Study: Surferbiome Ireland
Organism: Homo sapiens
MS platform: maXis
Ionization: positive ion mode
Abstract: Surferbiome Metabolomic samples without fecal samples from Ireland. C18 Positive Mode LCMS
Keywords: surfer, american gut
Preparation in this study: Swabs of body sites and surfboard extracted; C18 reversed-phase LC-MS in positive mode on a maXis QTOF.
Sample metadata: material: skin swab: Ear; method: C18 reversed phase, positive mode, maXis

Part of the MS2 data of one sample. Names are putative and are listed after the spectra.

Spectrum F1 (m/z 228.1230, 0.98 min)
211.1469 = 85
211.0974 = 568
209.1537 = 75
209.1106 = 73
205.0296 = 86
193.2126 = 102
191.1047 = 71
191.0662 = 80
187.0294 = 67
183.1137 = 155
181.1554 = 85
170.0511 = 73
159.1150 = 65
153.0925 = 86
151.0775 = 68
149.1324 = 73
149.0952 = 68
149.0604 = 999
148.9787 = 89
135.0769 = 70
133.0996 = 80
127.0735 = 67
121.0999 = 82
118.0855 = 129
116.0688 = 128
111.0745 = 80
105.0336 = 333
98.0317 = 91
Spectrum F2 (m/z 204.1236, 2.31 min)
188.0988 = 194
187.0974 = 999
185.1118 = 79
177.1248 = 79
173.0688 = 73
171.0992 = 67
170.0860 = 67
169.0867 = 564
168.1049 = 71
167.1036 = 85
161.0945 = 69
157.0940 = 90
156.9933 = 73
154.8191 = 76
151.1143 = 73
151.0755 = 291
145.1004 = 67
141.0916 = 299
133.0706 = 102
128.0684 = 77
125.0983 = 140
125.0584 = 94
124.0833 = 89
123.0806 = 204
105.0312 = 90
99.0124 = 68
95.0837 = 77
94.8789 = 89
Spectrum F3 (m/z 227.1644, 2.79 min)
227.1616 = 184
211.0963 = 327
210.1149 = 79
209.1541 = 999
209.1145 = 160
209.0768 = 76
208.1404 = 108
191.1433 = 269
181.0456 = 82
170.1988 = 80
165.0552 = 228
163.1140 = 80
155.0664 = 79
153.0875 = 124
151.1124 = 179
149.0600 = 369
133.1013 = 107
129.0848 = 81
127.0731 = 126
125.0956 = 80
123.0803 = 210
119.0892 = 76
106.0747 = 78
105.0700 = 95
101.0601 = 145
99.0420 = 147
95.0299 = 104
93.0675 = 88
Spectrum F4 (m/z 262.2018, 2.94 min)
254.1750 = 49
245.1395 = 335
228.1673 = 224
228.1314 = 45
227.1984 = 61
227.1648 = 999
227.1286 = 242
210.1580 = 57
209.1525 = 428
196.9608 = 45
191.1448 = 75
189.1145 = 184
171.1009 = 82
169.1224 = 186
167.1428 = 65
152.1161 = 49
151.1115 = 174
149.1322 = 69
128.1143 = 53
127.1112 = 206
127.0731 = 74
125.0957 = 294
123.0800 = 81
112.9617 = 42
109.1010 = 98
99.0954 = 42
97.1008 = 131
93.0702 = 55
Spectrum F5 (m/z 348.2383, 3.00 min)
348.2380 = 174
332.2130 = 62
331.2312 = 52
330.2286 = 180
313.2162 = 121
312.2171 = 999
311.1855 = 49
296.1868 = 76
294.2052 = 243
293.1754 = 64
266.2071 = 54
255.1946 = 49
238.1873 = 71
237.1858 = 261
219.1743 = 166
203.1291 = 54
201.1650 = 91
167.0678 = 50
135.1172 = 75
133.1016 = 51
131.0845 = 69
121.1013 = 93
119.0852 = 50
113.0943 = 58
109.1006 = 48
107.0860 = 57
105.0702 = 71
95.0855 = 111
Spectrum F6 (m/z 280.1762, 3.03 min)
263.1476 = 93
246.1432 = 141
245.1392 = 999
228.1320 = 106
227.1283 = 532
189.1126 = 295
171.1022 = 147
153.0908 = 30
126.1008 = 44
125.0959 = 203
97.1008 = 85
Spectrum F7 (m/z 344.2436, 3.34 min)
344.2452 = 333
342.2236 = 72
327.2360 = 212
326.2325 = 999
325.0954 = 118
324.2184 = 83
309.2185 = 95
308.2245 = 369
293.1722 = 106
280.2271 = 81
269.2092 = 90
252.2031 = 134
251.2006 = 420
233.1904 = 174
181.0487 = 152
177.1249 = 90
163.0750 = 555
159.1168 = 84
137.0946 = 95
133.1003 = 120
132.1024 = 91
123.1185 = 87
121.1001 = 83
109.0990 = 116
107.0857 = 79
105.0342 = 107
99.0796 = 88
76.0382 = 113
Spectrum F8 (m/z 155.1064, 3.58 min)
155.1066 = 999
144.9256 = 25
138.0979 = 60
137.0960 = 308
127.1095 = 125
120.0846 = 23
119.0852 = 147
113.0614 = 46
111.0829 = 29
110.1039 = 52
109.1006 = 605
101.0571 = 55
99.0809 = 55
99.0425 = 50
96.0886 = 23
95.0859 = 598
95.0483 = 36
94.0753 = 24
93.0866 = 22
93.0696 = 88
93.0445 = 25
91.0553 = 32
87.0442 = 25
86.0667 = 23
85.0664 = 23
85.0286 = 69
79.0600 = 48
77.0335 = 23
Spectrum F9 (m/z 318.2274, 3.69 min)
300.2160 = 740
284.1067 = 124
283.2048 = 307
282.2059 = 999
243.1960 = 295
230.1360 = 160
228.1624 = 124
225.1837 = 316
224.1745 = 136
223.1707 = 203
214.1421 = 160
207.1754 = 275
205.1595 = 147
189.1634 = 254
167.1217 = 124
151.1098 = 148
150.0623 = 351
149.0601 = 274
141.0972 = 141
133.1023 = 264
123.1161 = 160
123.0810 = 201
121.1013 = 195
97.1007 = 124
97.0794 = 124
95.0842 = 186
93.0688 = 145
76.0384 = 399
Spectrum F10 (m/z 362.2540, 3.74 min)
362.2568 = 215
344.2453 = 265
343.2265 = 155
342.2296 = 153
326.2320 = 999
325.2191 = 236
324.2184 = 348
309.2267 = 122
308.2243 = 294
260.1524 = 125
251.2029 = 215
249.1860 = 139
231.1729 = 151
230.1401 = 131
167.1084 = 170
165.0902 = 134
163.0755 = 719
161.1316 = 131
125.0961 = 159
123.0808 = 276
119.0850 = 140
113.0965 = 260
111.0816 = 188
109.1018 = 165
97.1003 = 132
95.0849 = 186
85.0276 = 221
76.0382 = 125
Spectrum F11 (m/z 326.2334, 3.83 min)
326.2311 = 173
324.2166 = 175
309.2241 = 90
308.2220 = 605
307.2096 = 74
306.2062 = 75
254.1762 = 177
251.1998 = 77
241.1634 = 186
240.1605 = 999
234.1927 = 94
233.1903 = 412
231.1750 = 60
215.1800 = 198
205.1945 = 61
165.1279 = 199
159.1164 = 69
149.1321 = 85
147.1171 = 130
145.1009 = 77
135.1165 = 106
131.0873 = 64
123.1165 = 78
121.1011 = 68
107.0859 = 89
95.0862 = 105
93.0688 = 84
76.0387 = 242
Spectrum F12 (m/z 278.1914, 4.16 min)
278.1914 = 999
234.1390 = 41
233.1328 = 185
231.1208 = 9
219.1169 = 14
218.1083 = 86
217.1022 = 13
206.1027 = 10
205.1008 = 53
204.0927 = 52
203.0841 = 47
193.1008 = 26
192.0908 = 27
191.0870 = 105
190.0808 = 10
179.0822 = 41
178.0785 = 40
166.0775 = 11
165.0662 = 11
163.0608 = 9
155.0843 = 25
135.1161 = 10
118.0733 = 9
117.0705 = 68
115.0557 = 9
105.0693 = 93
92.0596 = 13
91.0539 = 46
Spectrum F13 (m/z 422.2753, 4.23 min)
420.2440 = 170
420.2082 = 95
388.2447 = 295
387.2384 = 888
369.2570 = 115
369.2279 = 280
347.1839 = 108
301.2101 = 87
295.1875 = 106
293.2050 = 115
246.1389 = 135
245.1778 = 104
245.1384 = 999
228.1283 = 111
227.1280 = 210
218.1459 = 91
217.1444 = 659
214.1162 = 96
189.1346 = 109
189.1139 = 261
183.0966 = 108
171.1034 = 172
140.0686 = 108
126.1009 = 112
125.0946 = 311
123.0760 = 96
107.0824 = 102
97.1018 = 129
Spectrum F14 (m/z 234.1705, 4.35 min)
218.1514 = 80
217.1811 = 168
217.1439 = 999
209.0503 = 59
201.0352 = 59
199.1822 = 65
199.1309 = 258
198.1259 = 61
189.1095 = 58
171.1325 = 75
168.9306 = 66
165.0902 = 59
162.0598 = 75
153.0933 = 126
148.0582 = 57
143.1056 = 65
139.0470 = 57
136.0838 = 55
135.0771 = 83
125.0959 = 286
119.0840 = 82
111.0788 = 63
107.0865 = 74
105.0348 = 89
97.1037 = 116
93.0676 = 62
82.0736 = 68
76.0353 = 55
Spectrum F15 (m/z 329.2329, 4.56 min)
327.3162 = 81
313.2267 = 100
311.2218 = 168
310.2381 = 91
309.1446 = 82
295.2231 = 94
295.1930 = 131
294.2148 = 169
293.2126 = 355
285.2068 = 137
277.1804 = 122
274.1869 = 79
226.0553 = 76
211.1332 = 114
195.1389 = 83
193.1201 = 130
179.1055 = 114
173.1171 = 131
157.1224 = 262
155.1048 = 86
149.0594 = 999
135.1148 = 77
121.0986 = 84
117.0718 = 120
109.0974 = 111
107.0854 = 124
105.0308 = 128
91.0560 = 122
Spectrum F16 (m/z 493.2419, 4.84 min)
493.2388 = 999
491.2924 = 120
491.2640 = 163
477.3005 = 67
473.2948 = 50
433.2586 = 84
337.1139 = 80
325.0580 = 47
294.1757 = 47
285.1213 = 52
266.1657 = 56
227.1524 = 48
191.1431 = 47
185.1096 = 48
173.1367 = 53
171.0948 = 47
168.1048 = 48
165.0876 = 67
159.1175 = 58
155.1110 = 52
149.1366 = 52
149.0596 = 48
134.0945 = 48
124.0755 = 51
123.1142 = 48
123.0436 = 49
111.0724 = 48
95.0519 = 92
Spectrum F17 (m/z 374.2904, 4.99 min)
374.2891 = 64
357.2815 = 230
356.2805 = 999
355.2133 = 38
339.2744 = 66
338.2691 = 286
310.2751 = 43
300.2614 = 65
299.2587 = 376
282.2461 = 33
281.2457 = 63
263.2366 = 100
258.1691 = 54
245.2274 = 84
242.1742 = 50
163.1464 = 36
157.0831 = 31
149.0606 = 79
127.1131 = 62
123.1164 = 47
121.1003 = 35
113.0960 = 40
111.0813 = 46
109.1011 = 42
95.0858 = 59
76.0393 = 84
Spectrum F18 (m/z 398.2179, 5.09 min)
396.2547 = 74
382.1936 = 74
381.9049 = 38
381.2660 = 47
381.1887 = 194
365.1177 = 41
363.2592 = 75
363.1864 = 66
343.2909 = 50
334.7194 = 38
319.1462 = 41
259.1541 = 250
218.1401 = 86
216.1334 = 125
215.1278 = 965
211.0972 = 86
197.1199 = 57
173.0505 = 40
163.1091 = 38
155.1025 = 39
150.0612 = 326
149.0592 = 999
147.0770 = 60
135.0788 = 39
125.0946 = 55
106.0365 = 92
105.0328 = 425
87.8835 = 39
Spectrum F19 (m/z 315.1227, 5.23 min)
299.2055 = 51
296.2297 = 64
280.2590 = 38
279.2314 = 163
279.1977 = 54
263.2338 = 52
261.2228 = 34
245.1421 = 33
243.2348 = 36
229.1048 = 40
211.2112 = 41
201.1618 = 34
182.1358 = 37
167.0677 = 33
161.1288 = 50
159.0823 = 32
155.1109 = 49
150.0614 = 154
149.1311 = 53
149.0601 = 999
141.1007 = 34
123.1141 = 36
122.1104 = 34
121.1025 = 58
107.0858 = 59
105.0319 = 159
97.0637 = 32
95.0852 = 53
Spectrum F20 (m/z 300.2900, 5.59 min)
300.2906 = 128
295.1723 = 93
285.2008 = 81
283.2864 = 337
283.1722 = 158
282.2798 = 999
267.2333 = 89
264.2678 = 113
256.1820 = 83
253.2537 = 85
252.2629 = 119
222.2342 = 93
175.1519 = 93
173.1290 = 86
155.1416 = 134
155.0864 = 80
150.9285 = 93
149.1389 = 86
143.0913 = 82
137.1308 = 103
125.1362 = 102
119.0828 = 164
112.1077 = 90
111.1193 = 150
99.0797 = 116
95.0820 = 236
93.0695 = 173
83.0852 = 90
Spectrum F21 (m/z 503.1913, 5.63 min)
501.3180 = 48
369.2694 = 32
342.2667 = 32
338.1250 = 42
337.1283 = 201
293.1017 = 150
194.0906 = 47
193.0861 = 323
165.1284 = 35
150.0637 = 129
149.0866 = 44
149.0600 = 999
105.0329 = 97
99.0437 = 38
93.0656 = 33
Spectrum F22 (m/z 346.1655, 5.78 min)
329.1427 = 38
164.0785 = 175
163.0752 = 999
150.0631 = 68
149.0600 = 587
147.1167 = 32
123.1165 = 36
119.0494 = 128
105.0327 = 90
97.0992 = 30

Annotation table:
F1 (228.1230): Ion formula C11H18NO4+; adduct and structure open. (p = 0.97).
Structure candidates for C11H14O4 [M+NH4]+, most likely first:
  10% 2-(2-Hydroxyethoxy)ethyl benzoate, O=C(OCCOCCO)c1ccccc1
  90% something else
Peak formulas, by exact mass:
  105.0336 C7H5O+
  118.0855 C5H12NO2+
  149.0604 C9H9O2+ loss of C2H9NO2
  149.0952 C10H13O+ loss of CH5NO3
  211.0974 C11H15O4+ loss of NH3
F2 (204.1236): Ion formula C9H18NO4+; adduct and structure open. (p = 1.00).
Peak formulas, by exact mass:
  123.0806 C8H11O+ loss of CH7NO3
  141.0916 C8H13O2+ loss of CH5NO2
  151.0755 C9H11O2+ loss of 2 H2O + NH3
  169.0867 C9H13O3+ loss of H2O + NH3
  187.0974 C9H15O4+ loss of NH3
F3 (227.1644): Ion formula C13H23O3+; adduct and structure open. (p = 0.97).
Peak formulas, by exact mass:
  101.0601 C5H9O2+
  105.0700 C8H9+
  123.0803 C8H11O+
  125.0956 C8H13O+
  133.1013 C10H13+ loss of C3H10O3
  151.1124 C10H15O+ loss of C3H8O2
  191.1433 C13H19O+ loss of 2 H2O
  209.1541 C13H21O2+ loss of H2O
  227.1616 C13H23O3+ (precursor)
F4 (262.2018): C13H28NO4+; most likely C13H24O4 as [M+NH4]+. No structure assigned.
Peak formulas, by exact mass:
  93.0702 C7H9+
  97.1008 C7H13+
  109.1010 C8H13+
  123.0800 C8H11O+
  125.0957 C8H13O+
  127.1112 C8H15O+
  149.1322 C11H17+
  151.1115 C10H15O+
  167.1428 C11H19O+ loss of C2H9NO3
  169.1224 C10H17O2+ loss of C3H11NO2
  209.1525 C13H21O2+ loss of 2 H2O + NH3
  227.1648 C13H23O3+ loss of H2O + NH3
F5 (348.2383): Best ion formula, uncertain: C17H34NO6+.
Peak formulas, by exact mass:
  95.0855 C7H11+
  105.0702 C8H9+
  107.0860 C8H11+
  109.1006 C8H13+
  119.0852 C9H11+
  121.1013 C9H13+
  131.0845 C10H11+
  133.1016 C10H13+
  135.1172 C10H15+
  201.1650 C15H21+
  203.1291 C10H19O4+
  219.1743 C15H23O+
  237.1858 C15H25O2+
  255.1946 C15H27O3+ loss of C2H7NO3
  294.2052 C17H28NO3+ loss of 3 H2O
  296.1868 C16H26NO4+ loss of CH8O2
  312.2171 C17H30NO4+ loss of 2 H2O
  330.2286 C17H32NO5+ loss of H2O
  348.2380 C17H34NO6+ (precursor)
F6 (280.1762): C12H26NO6+; most likely C12H22O6 as [M+NH4]+. No structure assigned.
Peak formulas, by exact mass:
  97.1008 C7H13+
  125.0959 C8H13O+
  171.1022 C9H15O3+
  189.1126 C9H17O4+ loss of C3H9NO2
  227.1283 C12H19O4+ loss of 2 H2O + NH3
  245.1392 C12H21O5+ loss of H2O + NH3
  263.1476 C12H23O6+ loss of NH3
F7 (344.2436): C18H34NO5+; most likely C18H33NO5 as [M+H]+. No structure assigned. (p = 0.97).
Structure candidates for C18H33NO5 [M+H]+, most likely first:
  12% O=C(O)CNC(=O)CCCCCCCCC(=O)CCCCCCO (in silico)
  3% O=C(O)CNC(=O)CCCCCCCC(=O)CCCCCCCO (in silico)
  85% something else
Peak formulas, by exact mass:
  99.0796 C6H11O+
  105.0342 C7H5O+
  107.0857 C8H11+
  121.1001 C9H13+
  132.1024 C6H14NO2+
  133.1003 C10H13+
  159.1168 C12H15+
  163.0750 C10H11O2+
  181.0487 C9H9O4+
  233.1904 C16H25O+
  251.2006 C16H27O2+ loss of C2H7NO3
  280.2271 C17H30NO2+ loss of CH2O2 + H2O
  326.2325 C18H32NO4+ loss of H2O
  344.2452 C18H34NO5+ (precursor)
F8 (155.1064): Ion formula C9H15O2+; adduct and structure open.
Peak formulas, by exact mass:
  85.0286 C4H5O2+ loss of C5H10
  87.0442 C4H7O2+ loss of C5H8
  93.0696 C7H9+ loss of C2H6O2
  95.0483 C6H7O+ loss of C3H8O
  95.0859 C7H11+ loss of C2H4O2
  99.0809 C6H11O+ loss of C3H4O
  109.1006 C8H13+ loss of CH2O2
  119.0852 C9H11+ loss of 2 H2O
  137.0960 C9H13O+ loss of H2O
  155.1066 C9H15O2+ (precursor)
F9 (318.2274): Best ion formula, uncertain: C16H32NO5+.
Peak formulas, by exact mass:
  76.0384 C2H6NO2+
  97.1007 C7H13+
  121.1013 C9H13+
  123.0810 C8H11O+
  123.1161 C9H15+
  149.0601 C9H9O2+
  189.1634 C14H21+
  205.1595 C14H21O+
  207.1754 C14H23O+
  223.1707 C14H23O2+ loss of C2H9NO3
  225.1837 C14H25O2+ loss of C2H7NO3
  243.1960 C14H27O3+ loss of C2H5NO2
  282.2059 C16H28NO3+ loss of 2 H2O
  300.2160 C16H30NO4+ loss of H2O
F10 (362.2540): C18H36NO6+; most likely C18H35NO6 as [M+H]+. No structure assigned. (p = 0.94).
Structure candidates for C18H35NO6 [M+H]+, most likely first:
  12% O=C(O)CNC(=O)CCCCCCCC(O)C(O)CCCCCCO (in silico)
  7% Broussonetine F, O=C(CCCCO)CCCCCCCC(O)C1NC(CO)C(O)C1O
  4% Broussonetine E, O=C(CCCO)CCCCCCCCC(O)C1NC(CO)C(O)C1O
  77% something else
Peak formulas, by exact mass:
  85.0276 C4H5O2+
  95.0849 C7H11+
  97.1003 C7H13+
  109.1018 C8H13+
  113.0965 C7H13O+
  119.0850 C9H11+
  123.0808 C8H11O+
  125.0961 C8H13O+
  161.1316 C12H17+
  163.0755 C10H11O2+
  165.0902 C10H13O2+
  230.1401 C11H20NO4+
  231.1729 C16H23O+
  249.1860 C16H25O2+
  326.2320 C18H32NO4+ loss of 2 H2O
  344.2453 C18H34NO5+ loss of H2O
  362.2568 C18H36NO6+ (precursor)
F11 (326.2334): C18H32NO4+; most likely C18H31NO4 as [M+H]+. No structure assigned.
Peak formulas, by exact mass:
  76.0387 C2H6NO2+
  95.0862 C7H11+
  107.0859 C8H11+
  121.1011 C9H13+
  123.1165 C9H15+
  135.1165 C10H15+
  145.1009 C11H13+
  147.1171 C11H15+
  149.1321 C11H17+
  159.1164 C12H15+
  165.1279 C11H17O+
  205.1945 C15H25+
  215.1800 C16H23+
  231.1750 C16H23O+ loss of C2H9NO3
  233.1903 C16H25O+ loss of C2H7NO3
  240.1605 C13H22NO3+ loss of C5H10O
  251.1998 C16H27O2+ loss of C2H5NO2
  254.1762 C14H24NO3+ loss of C4H8O
  308.2220 C18H30NO3+ loss of H2O
  326.2311 C18H32NO4+ (precursor)
F12 (278.1914): Ion formula C20H24N+; adduct and structure open. Class: Dibenzocycloheptenes.
Peak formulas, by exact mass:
  91.0539 C7H7+
  105.0693 C8H9+
  117.0705 C9H9+
  135.1161 C10H15+
  178.0785 C14H10+•
  193.1008 C15H13+ loss of C5H11N
  204.0927 C16H12+•
  205.1008 C16H13+ loss of C4H11N
  218.1083 C17H14+•
  219.1169 C17H15+ loss of C3H9N
  233.1328 C18H17+ loss of C2H7N
  278.1914 C20H24N+ (precursor)
F13 (422.2753): Ion formula C20H40NO8+; adduct and structure open.
Peak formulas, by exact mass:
  97.1018 C7H13+
  171.1034 C12H13N+•
  189.1139 C12H15NO+•
  217.1444 C11H21O4+
  227.1280 C12H19O4+
  245.1384 C12H21O5+
  369.2279 C20H33O6+ loss of 2 H2O + NH3
  387.2384 C20H35O7+ loss of H2O + NH3
F14 (234.1705): Ion formula C11H24NO4+; adduct and structure open. (p = 0.93).
Peak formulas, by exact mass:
  107.0865 C8H11+
  125.0959 C8H13O+
  217.1439 C11H21O4+ loss of NH3
F15 (329.2329): Ion formula C18H33O5+; adduct and structure open. (p = 0.92).
Peak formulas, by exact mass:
  107.0854 C8H11+
  149.0594 C9H9O2+
  157.1224 C9H17O2+
  173.1171 C9H17O3+
  179.1055 C11H15O2+
  195.1389 C12H19O2+
  211.1332 C12H19O3+
  277.1804 C17H25O3+ loss of CH8O2
  285.2068 C16H29O4+ loss of C2H4O
  293.2126 C18H29O3+ loss of 2 H2O
  311.2218 C18H31O4+ loss of H2O
F16 (493.2419): Unknown.
F17 (374.2904): C20H40NO5+; most likely C20H39NO5 as [M+H]+. No structure assigned.
Structure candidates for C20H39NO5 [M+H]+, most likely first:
  12% CCCCCCC(O)C(O)CCCCCCCCCC(=O)NCC(=O)O (in silico)
  3% O=C(O)CNC(=O)CCCCCCCCC(O)CCCCCCCCO (in silico)
  85% something else
Peak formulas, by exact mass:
  76.0393 C2H6NO2+
  95.0858 C7H11+
  109.1011 C8H13+
  111.0813 C7H11O+
  123.1164 C9H15+
  149.0606 C9H9O2+
  242.1742 C13H24NO3+
  245.2274 C18H29+
  258.1691 C13H24NO4+
  263.2366 C18H31O+
  281.2457 C18H33O2+ loss of C2H7NO3
  299.2587 C18H35O3+ loss of C2H5NO2
  310.2751 C19H36NO2+ loss of CH2O2 + H2O
  338.2691 C20H36NO3+ loss of 2 H2O
  356.2805 C20H38NO4+ loss of H2O
  374.2891 C20H40NO5+ (precursor)
F18 (398.2179): C20H32NO7+; most likely C20H28O7 as [M+NH4]+. No structure assigned.
Structure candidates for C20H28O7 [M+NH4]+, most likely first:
  14% O=C(O)CCCCCCCC(=O)OCCOCCOC(=O)c1ccccc1 (in silico)
  86% something else
Peak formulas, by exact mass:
  105.0328 C7H5O+
  149.0592 C9H9O2+
  211.0972 C11H15O4+
  215.1278 C11H19O4+
  218.1401 C10H20NO4+
  259.1541 C13H23O5+
  381.1887 C20H29O7+ loss of NH3
F19 (315.1227): C18H19O5+; most likely C18H18O5 as [M+H]+. No structure assigned.
Structure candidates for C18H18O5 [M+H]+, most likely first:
  43% Diethylene glycol dibenzoate, O=C(OCCOCCOC(=O)c1ccccc1)c1ccccc1
  57% something else
Peak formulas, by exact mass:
  95.0852 C7H11+
  107.0858 C8H11+
  149.0601 C9H9O2+
F20 (300.2900): Ion formula C18H38NO2+; adduct and structure open.
Peak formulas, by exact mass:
  83.0852 C6H11+
  93.0695 C7H9+
  99.0797 C6H11O+
  253.2537 C17H33O+ loss of CH5NO
  264.2678 C18H34N+ loss of 2 H2O
  282.2798 C18H36NO+ loss of H2O
  300.2906 C18H38NO2+ (precursor)
F21 (503.1913): C26H31O10+; most likely C26H30O10 as [M+H]+. No structure assigned.
Structure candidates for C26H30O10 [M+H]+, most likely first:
  22% O=C(CCC(=O)OCCOCCOC(=O)c1ccccc1)OCCOCCOC(=O)c1ccccc1 (in silico)
  78% something else
Peak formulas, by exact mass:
  105.0329 C7H5O+
  149.0600 C9H9O2+
  193.0861 C11H13O3+
  293.1017 C15H17O6+
  337.1283 C17H21O7+
F22 (346.1655): C19H24NO5+; most likely C19H20O5 as [M+NH4]+. No structure assigned. (p = 0.96).
Structure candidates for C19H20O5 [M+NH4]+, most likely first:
  39% 2-(2-benzoyloxyethoxy)ethyl 4-methylbenzoate, Cc1ccc(C(=O)OCCOCCOC(=O)c2ccccc2)cc1
  4% Cc1cccc(C(=O)OCCOCCOC(=O)c2ccccc2)c1 (in silico)
  57% something else
Peak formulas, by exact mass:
  105.0327 C7H5O+
  119.0494 C8H7O+
  149.0600 C9H9O2+
  163.0752 C10H11O2+
